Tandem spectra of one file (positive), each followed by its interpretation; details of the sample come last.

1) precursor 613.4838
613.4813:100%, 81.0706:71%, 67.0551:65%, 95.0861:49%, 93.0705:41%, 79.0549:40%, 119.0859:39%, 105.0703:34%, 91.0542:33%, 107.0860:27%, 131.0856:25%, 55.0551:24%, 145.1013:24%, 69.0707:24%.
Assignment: Ion C39H65O5+, likely [M+H]+ of C39H64O5; structure open. Likely class: Glycerolipids. Energy setting: 27.5.
Peak assignments: 55.0551: C4H7+ | 67.0551: C5H7+ | 69.0707: C5H9+ | 79.0549: C6H7+ | 81.0706: C6H9+ | 91.0542: C7H7+ | 93.0705: C7H9+ | 95.0861: C7H11+ | 105.0703: C8H9+ | 107.0860: C8H11+ | 119.0859: C9H11+ | 131.0856: C10H11+ | 145.1013: C11H13+ | 613.4813: C39H65O5+ (precursor)

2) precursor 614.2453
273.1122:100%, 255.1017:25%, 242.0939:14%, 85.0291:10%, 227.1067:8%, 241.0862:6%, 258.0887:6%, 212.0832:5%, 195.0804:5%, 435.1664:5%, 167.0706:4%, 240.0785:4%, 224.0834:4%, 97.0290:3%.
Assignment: Ion C28H40NO14+, likely [M+NH4]+ of C28H36O14; structure open. Energy setting: 27.5.
Peak assignments: 85.0291: C4H5O2+ | 167.0706: C9H11O3+ | 195.0804: C14H11O+ | 227.1067: C15H15O2+ | 241.0862: C15H13O3+ | 242.0939: C15H14O3+• | 255.1017: C16H15O3+ | 273.1122: C16H17O4+ | 435.1664: C22H27O9+

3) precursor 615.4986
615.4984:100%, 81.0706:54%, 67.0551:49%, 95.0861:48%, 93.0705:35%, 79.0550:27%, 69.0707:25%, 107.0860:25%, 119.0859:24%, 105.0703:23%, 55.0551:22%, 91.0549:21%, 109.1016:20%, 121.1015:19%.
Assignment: Ion C39H67O5+, likely [M+H]+ of C39H66O5; structure open. Likely class: Glycerolipids. Energy setting: 27.5.
Peak assignments: 55.0551: C4H7+ | 67.0551: C5H7+ | 69.0707: C5H9+ | 79.0550: C6H7+ | 81.0706: C6H9+ | 91.0549: C7H7+ | 93.0705: C7H9+ | 95.0861: C7H11+ | 105.0703: C8H9+ | 107.0860: C8H11+ | 109.1016: C8H13+ | 119.0859: C9H11+ | 121.1015: C9H13+ | 615.4984: C39H67O5+ (precursor)

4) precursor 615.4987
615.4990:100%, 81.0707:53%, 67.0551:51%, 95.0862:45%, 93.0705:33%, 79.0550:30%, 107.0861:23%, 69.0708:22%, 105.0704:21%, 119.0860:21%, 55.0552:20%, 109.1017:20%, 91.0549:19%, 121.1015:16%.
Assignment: Ion C39H67O5+, likely [M+H]+ of C39H66O5; structure open. Likely class: Glycerolipids. Energy setting: 27.5.
Peak assignments: 55.0552: C4H7+ | 67.0551: C5H7+ | 69.0708: C5H9+ | 79.0550: C6H7+ | 81.0707: C6H9+ | 91.0549: C7H7+ | 93.0705: C7H9+ | 95.0862: C7H11+ | 105.0704: C8H9+ | 107.0861: C8H11+ | 109.1017: C8H13+ | 119.0860: C9H11+ | 121.1015: C9H13+ | 615.4990: C39H67O5+ (precursor)

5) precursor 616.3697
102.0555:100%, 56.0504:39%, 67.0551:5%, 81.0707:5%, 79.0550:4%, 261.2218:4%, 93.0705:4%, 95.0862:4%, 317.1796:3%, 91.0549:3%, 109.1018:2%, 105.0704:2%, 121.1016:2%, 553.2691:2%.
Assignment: Unassigned. Energy setting: 27.5.

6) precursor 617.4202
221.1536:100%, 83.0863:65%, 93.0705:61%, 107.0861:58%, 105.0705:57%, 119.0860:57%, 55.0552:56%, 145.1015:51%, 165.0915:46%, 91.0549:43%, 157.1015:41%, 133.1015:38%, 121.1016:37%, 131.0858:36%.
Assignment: Ion C40H57O5+, likely [M+H]+ of C40H56O5; structure open. Energy setting: 27.5.
Peak assignments: 55.0552: C4H7+ | 83.0863: C6H11+ | 91.0549: C7H7+ | 93.0705: C7H9+ | 105.0705: C8H9+ | 107.0861: C8H11+ | 119.0860: C9H11+ | 121.1016: C9H13+ | 131.0858: C10H11+ | 133.1015: C10H13+ | 145.1015: C11H13+ | 157.1015: C12H13+ | 165.0915: C10H13O2+ | 221.1536: C14H21O2+

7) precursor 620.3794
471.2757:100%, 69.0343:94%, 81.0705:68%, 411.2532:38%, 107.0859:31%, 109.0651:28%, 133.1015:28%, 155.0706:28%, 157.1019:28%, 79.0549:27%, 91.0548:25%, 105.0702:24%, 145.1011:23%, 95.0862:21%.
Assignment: Ion C34H54NO9+, likely [M+NH4]+ of C34H50O9; structure open. Energy setting: 27.5.
Peak assignments: 69.0343: C4H5O+ | 79.0549: C6H7+ | 81.0705: C6H9+ | 91.0548: C7H7+ | 95.0862: C7H11+ | 105.0702: C8H9+ | 107.0859: C8H11+ | 109.0651: C7H9O+ | 133.1015: C10H13+ | 145.1011: C11H13+ | 155.0706: C8H11O3+ | 157.1019: C12H13+ | 411.2532: C26H35O4+ | 471.2757: C28H39O6+

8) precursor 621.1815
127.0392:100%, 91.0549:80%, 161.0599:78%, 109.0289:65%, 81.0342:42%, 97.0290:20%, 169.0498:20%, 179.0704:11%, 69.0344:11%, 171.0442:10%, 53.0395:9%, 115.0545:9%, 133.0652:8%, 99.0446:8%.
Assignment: Best ion formula, uncertain: C29H33O15+. Energy setting: 27.5.
Peak assignments: 53.0395: C4H5+ | 69.0344: C4H5O+ | 81.0342: C5H5O+ | 91.0549: C7H7+ | 97.0290: C5H5O2+ | 99.0446: C5H7O2+ | 109.0289: C6H5O2+ | 115.0545: C9H7+ | 127.0392: C6H7O3+ | 133.0652: C9H9O+ | 161.0599: C10H9O2+ | 169.0498: C8H9O4+ | 171.0442: C11H7O2+ | 179.0704: C10H11O3+

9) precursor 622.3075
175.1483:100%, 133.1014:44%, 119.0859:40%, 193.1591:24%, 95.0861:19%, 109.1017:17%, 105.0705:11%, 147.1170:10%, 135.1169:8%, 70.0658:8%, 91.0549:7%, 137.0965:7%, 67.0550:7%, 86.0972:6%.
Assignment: Composition C28H48NO14+; not identified further. Energy setting: 27.5.
Peak assignments: 67.0550: C5H7+ | 91.0549: C7H7+ | 95.0861: C7H11+ | 105.0705: C8H9+ | 109.1017: C8H13+ | 119.0859: C9H11+ | 133.1014: C10H13+ | 135.1169: C10H15+ | 137.0965: C9H13O+ | 147.1170: C11H15+ | 175.1483: C13H19+ | 193.1591: C13H21O+

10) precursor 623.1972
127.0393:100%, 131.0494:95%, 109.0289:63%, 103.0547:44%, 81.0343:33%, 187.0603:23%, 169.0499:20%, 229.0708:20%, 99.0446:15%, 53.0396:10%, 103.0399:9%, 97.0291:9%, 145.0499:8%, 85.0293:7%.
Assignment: Level 4: C29H34O15 | [M+H]+. Energy setting: 27.5.
Peak assignments: 53.0396: C4H5+ | 81.0343: C5H5O+ | 85.0293: C4H5O2+ | 97.0291: C5H5O2+ | 99.0446: C5H7O2+ | 103.0399: C4H7O3+ | 103.0547: C8H7+ | 109.0289: C6H5O2+ | 127.0393: C6H7O3+ | 131.0494: C9H7O+ | 145.0499: C6H9O4+ | 169.0499: C8H9O4+ | 187.0603: C8H11O5+ | 229.0708: C10H13O6+

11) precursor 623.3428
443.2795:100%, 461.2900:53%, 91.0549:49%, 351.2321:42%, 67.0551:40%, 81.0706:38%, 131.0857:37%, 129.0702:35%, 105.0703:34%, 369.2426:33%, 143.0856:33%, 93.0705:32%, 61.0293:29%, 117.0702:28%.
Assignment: Composition C33H51O11+; not identified further. Energy setting: 27.5.
Peak assignments: 61.0293: C2H5O2+ | 67.0551: C5H7+ | 81.0706: C6H9+ | 91.0549: C7H7+ | 93.0705: C7H9+ | 105.0703: C8H9+ | 117.0702: C9H9+ | 129.0702: C10H9+ | 131.0857: C10H11+ | 143.0856: C11H11+ | 351.2321: C24H31O2+ | 369.2426: C24H33O3+ | 443.2795: C27H39O5+ | 461.2900: C27H41O6+

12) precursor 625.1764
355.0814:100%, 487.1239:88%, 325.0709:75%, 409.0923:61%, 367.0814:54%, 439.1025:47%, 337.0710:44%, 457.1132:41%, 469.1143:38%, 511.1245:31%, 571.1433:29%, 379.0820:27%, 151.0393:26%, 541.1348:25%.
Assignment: Composition C28H33O16+; not identified further. Energy setting: 27.5.
Peak assignments: 151.0393: C8H7O3+ | 325.0709: C18H13O6+ | 337.0710: C19H13O6+ | 355.0814: C19H15O7+ | 367.0814: C20H15O7+ | 457.1132: C23H21O10+ | 487.1239: C24H23O11+ | 511.1245: C26H23O11+ | 541.1348: C27H25O12+

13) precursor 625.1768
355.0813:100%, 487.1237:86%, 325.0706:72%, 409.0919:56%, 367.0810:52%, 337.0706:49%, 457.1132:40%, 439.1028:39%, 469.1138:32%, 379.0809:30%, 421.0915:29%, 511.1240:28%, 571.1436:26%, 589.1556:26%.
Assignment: Composition C28H33O16+; not identified further. Energy setting: 27.5.
Peak assignments: 325.0706: C18H13O6+ | 337.0706: C19H13O6+ | 355.0813: C19H15O7+ | 457.1132: C23H21O10+ | 487.1237: C24H23O11+ | 511.1240: C26H23O11+ | 589.1556: C28H29O14+

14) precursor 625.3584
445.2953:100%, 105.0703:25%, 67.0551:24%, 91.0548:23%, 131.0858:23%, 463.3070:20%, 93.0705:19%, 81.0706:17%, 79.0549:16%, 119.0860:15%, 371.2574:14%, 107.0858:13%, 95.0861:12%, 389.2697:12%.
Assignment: Composition C33H53O11+; not identified further. Energy setting: 27.5.
Peak assignments: 67.0551: C5H7+ | 79.0549: C6H7+ | 81.0706: C6H9+ | 91.0548: C7H7+ | 93.0705: C7H9+ | 95.0861: C7H11+ | 105.0703: C8H9+ | 107.0858: C8H11+ | 119.0860: C9H11+ | 131.0858: C10H11+ | 389.2697: C24H37O4+ | 445.2953: C27H41O5+ | 463.3070: C27H43O6+

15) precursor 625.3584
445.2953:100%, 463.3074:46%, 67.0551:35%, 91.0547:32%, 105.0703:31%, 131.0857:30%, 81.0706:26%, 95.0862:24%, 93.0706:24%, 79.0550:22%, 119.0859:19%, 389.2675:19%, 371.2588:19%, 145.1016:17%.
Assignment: Composition C33H53O11+; not identified further. Energy setting: 27.5.
Peak assignments: 67.0551: C5H7+ | 79.0550: C6H7+ | 81.0706: C6H9+ | 91.0547: C7H7+ | 93.0706: C7H9+ | 95.0862: C7H11+ | 105.0703: C8H9+ | 119.0859: C9H11+ | 131.0857: C10H11+ | 145.1016: C11H13+ | 371.2588: C24H35O3+ | 445.2953: C27H41O5+ | 463.3074: C27H43O6+

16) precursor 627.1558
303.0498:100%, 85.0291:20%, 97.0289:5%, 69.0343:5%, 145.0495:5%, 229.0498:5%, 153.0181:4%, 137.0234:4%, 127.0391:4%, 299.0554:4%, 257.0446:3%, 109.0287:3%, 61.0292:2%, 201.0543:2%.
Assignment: Quercetin 3-O-sophoroside, O=c1c(OC2OC(CO)C(O)C(O)C2OC2OC(CO)C(O)C(O)C2O)c(-c2ccc(O)c(O)c2)oc2cc(O)cc(O)c12 or a close isomer (C27H30O17, [M+H]+). Likely class: Flavonoids. Energy setting: 27.5.
Ranked candidates for C27H30O17 [M+H]+: 0.24 q-Gal-glu, O=c1c(OC2OC(CO)C(O)C(O)C2O)c(-c2ccc(O)c(O)c2)oc2cc(OC3OC(CO)C(O)C(O)C3O)cc(O)c12 | 0.07 Quercetin 3-gentiobioside, O=c1c(OC2OC(COC3OC(CO)C(O)C(O)C3O)C(O)C(O)C2O)c(-c2ccc(O)c(O)c2)oc2cc(O)cc(O)c12 | 0.07 Quercetin 3-O-sophoroside, O=c1c(OC2OC(CO)C(O)C(O)C2OC2OC(CO)C(O)C(O)C2O)c(-c2ccc(O)c(O)c2)oc2cc(O)cc(O)c12 | 0.04 Quercetin-3,4'-O-di-beta-glucoside, O=c1c(OC2OC(CO)C(O)C(O)C2O)c(-c2ccc(OC3OC(CO)C(O)C(O)C3O)c(O)c2)oc2cc(O)cc(O)c12 | 0.04 Quercetin 3-beta-laminaribioside, O=c1c(OC2OC(CO)C(O)C(OC3OC(CO)C(O)C(O)C3O)C2O)c(-c2ccc(O)c(O)c2)oc2cc(O)cc(O)c12 | 0.54 other
Peak assignments: 69.0343: C4H5O+ | 85.0291: C4H5O2+ | 97.0289: C5H5O2+ | 137.0234: C7H5O3+ | 145.0495: C6H9O4+ | 153.0181: C7H5O4+ | 229.0498: C13H9O4+ | 303.0498: C15H11O7+

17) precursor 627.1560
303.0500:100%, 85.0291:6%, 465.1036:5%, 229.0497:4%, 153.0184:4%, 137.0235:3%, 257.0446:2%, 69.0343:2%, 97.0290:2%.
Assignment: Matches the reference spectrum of Quercetin 3-O-sophoroside. Formula C27H30O17, ion [M+H]+, structure c1c(-c2oc3cc(O)cc(O)c3c(=O)c2OC2OC(CO)C(O)C(O)C2OC2OC(CO)C(O)C(O)C2O)ccc(O)c1O. The spectrum does not separate it from O=c1c(OC2OC(CO)C(OC3OC(CO)C(O)C(O)C3O)C(O)C2O)c(-c2ccc(O)c(O)c2)oc2cc(O)cc(O)c12. (Flavonoids). Energy setting: 27.5.
Peak assignments: 69.0343: C4H5O+ | 85.0291: C4H5O2+ | 97.0290: C5H5O2+ | 137.0235: C7H5O3+ | 153.0184: C7H5O4+ | 229.0497: C13H9O4+ | 257.0446: C14H9O5+ | 303.0500: C15H11O7+

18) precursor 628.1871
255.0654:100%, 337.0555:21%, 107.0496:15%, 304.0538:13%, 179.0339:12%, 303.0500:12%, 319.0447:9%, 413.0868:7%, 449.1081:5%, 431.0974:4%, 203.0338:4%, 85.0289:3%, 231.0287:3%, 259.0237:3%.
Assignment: Ion C27H34NO16+, likely [M+NH4]+ of C27H30O16; structure open. Energy setting: 27.5.
Peak assignments: 107.0496: C7H7O+ | 179.0339: C9H7O4+ | 203.0338: C11H7O4+ | 255.0654: C15H11O4+ | 303.0500: C15H11O7+ | 319.0447: C15H11O8+ | 337.0555: C15H13O9+ | 431.0974: C21H19O10+ | 449.1081: C21H21O11+

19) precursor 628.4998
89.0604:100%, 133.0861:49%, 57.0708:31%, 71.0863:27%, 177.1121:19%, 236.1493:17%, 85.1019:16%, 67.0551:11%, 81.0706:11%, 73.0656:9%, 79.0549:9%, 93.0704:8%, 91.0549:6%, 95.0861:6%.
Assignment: Ion C32H70NO10+, likely [M+NH4]+ of C32H66O10; structure open. Likely class: Organooxygen compounds. Energy setting: 27.5.
Ranked candidates for C32H66O10 [M+NH4]+: 0.50 CCCCCCCCCCCCCCOCCOCCOCCOCCOCCOCCOCCOCCOCCO | 0.50 other
Peak assignments: 57.0708: C4H9+ | 67.0551: C5H7+ | 71.0863: C5H11+ | 73.0656: C4H9O+ | 79.0549: C6H7+ | 81.0706: C6H9+ | 85.1019: C6H13+ | 89.0604: C4H9O2+ | 91.0549: C7H7+ | 93.0704: C7H9+ | 95.0861: C7H11+ | 133.0861: C6H13O3+ | 177.1121: C8H17O4+ | 236.1493: C10H22NO5+

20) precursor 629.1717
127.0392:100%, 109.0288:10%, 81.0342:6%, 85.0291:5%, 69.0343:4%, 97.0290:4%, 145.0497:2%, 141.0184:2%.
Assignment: Best ion formula, uncertain: C27H33O17+. Energy setting: 27.5.
Peak assignments: 69.0343: C4H5O+ | 81.0342: C5H5O+ | 85.0291: C4H5O2+ | 109.0288: C6H5O2+ | 127.0392: C6H7O3+

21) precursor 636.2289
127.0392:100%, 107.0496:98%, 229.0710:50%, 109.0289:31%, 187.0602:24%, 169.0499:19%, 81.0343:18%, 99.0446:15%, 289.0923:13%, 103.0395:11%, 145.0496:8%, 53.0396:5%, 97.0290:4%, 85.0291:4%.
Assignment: Ion C30H38NO14+, likely [M+NH4]+ of C30H34O14; structure open. Likely class: Carboxylic acids and derivatives. Energy setting: 27.5.
Peak assignments: 53.0396: C4H5+ | 81.0343: C5H5O+ | 85.0291: C4H5O2+ | 97.0290: C5H5O2+ | 99.0446: C5H7O2+ | 103.0395: C4H7O3+ | 107.0496: C7H7O+ | 109.0289: C6H5O2+ | 127.0392: C6H7O3+ | 145.0496: C6H9O4+ | 169.0499: C8H9O4+ | 187.0602: C8H11O5+ | 229.0710: C10H13O6+ | 289.0923: C12H17O8+

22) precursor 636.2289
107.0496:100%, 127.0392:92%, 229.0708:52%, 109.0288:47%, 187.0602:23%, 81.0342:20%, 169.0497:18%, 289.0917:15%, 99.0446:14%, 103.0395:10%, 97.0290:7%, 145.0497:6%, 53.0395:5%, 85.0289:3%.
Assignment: Ion C30H38NO14+, likely [M+NH4]+ of C30H34O14; structure open. Likely class: Carboxylic acids and derivatives. Energy setting: 27.5.
Peak assignments: 53.0395: C4H5+ | 81.0342: C5H5O+ | 97.0290: C5H5O2+ | 99.0446: C5H7O2+ | 103.0395: C4H7O3+ | 107.0496: C7H7O+ | 109.0288: C6H5O2+ | 127.0392: C6H7O3+ | 145.0497: C6H9O4+ | 169.0497: C8H9O4+ | 187.0602: C8H11O5+ | 229.0708: C10H13O6+ | 289.0917: C12H17O8+

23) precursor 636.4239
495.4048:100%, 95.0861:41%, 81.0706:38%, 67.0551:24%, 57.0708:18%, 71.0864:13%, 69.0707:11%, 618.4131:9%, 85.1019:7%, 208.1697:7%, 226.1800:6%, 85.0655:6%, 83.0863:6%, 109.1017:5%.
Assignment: Composition C32H63NO9P+; not identified further. Likely class: Glycerophospholipids. Energy setting: 27.5.
Peak assignments: 57.0708: C4H9+ | 67.0551: C5H7+ | 69.0707: C5H9+ | 71.0864: C5H11+ | 81.0706: C6H9+ | 83.0863: C6H11+ | 85.0655: C5H9O+ | 85.1019: C6H13+ | 95.0861: C7H11+ | 109.1017: C8H13+ | 208.1697: C13H22NO+ | 226.1800: C13H24NO2+ | 495.4048: C30H55O5+ | 618.4131: C32H61NO8P+

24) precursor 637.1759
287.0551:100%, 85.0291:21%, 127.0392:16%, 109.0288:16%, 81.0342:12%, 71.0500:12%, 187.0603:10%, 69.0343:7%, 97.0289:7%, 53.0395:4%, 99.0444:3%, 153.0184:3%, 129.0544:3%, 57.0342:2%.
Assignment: Composition C29H33O16+; not identified further. Likely class: Flavonoids. Energy setting: 27.5.
Peak assignments: 69.0343: C4H5O+ | 71.0500: C4H7O+ | 81.0342: C5H5O+ | 85.0291: C4H5O2+ | 97.0289: C5H5O2+ | 109.0288: C6H5O2+ | 127.0392: C6H7O3+ | 187.0603: C8H11O5+ | 287.0551: C15H11O6+

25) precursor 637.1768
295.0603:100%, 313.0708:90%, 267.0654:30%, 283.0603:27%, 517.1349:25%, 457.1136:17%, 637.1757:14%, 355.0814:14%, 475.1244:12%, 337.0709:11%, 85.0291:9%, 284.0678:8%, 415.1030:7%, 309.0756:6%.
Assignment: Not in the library, but it fragments like Saponarin (O=c1cc(-c2ccc(O)cc2)oc2cc(OC3OC(CO)C(O)C(O)C3O)c(C3OC(CO)C(O)C(O)C3O)c(O)c12) offset by +42.0106 = +C2H2O. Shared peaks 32, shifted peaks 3. That gives C29H32O16 ([M+H]+). The link is tentative. Energy setting: 27.5.
Peak assignments: 85.0291: C4H5O2+ | 267.0654: C16H11O4+ | 283.0603: C16H11O5+ | 295.0603: C17H11O5+ | 309.0756: C18H13O5+ | 313.0708: C17H13O6+ | 337.0709: C19H13O6+ | 355.0814: C19H15O7+ | 415.1030: C21H19O9+ | 457.1136: C23H21O10+ | 475.1244: C23H23O11+ | 517.1349: C25H25O12+ | 637.1757: C29H33O16+ (precursor)

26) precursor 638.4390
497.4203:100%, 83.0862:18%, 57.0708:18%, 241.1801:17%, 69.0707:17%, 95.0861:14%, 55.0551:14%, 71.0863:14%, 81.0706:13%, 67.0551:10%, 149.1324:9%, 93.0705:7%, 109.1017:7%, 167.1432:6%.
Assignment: Composition C32H65NO9P+; not identified further. Likely class: Glycerophospholipids. Energy setting: 27.5.
Peak assignments: 55.0551: C4H7+ | 57.0708: C4H9+ | 67.0551: C5H7+ | 69.0707: C5H9+ | 71.0863: C5H11+ | 81.0706: C6H9+ | 83.0862: C6H11+ | 93.0705: C7H9+ | 95.0861: C7H11+ | 109.1017: C8H13+ | 149.1324: C11H17+ | 167.1432: C11H19O+ | 241.1801: C14H25O3+ | 497.4203: C30H57O5+

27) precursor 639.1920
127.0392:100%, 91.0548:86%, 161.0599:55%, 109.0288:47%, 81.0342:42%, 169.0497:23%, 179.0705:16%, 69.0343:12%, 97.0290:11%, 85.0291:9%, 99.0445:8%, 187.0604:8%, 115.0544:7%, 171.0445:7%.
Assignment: Composition C29H35O16+; not identified further. Energy setting: 27.5.
Peak assignments: 69.0343: C4H5O+ | 81.0342: C5H5O+ | 85.0291: C4H5O2+ | 91.0548: C7H7+ | 97.0290: C5H5O2+ | 99.0445: C5H7O2+ | 109.0288: C6H5O2+ | 115.0544: C9H7+ | 127.0392: C6H7O3+ | 161.0599: C10H9O2+ | 169.0497: C8H9O4+ | 171.0445: C11H7O2+ | 179.0705: C10H11O3+ | 187.0604: C8H11O5+

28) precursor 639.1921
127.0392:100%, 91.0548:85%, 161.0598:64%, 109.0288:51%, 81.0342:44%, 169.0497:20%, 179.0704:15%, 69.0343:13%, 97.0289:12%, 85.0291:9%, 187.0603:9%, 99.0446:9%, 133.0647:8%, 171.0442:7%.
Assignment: Composition C29H35O16+; not identified further. Energy setting: 27.5.
Peak assignments: 69.0343: C4H5O+ | 81.0342: C5H5O+ | 85.0291: C4H5O2+ | 91.0548: C7H7+ | 97.0289: C5H5O2+ | 99.0446: C5H7O2+ | 109.0288: C6H5O2+ | 127.0392: C6H7O3+ | 133.0647: C9H9O+ | 161.0598: C10H9O2+ | 169.0497: C8H9O4+ | 171.0442: C11H7O2+ | 179.0704: C10H11O3+ | 187.0603: C8H11O5+

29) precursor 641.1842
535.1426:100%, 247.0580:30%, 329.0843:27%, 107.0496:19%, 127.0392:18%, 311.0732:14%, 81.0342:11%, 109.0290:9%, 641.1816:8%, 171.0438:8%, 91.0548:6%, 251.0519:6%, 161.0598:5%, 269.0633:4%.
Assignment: Ion C30H34NaO14+, likely [M+Na]+ of C30H34O14; structure open. Likely class: Carboxylic acids and derivatives. Energy setting: 27.5.
Peak assignments: 81.0342: C5H5O+ | 91.0548: C7H7+ | 107.0496: C7H7O+ | 109.0290: C6H5O2+ | 127.0392: C6H7O3+ | 161.0598: C10H9O2+ | 171.0438: C11H7O2+ | 247.0580: C11H12NaO5+ | 269.0633: C10H14NaO7+ | 329.0843: C12H18NaO9+ | 535.1426: C23H28NaO13+ | 641.1816: C30H34NaO14+ (precursor)

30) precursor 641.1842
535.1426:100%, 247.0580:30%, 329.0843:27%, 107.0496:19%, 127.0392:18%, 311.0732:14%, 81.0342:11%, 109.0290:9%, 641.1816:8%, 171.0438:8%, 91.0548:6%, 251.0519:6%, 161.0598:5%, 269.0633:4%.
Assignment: Ion C30H34NaO14+, likely [M+Na]+ of C30H34O14; structure open. Likely class: Carboxylic acids and derivatives. Energy setting: 27.5.
Peak assignments: 81.0342: C5H5O+ | 91.0548: C7H7+ | 107.0496: C7H7O+ | 109.0290: C6H5O2+ | 127.0392: C6H7O3+ | 161.0598: C10H9O2+ | 171.0438: C11H7O2+ | 247.0580: C11H12NaO5+ | 269.0633: C10H14NaO7+ | 329.0843: C12H18NaO9+ | 535.1426: C23H28NaO13+ | 641.1816: C30H34NaO14+ (precursor)

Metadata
Species named by the depositors: Arundina graminifolia
Mass spectrometer: Q Exactive
Data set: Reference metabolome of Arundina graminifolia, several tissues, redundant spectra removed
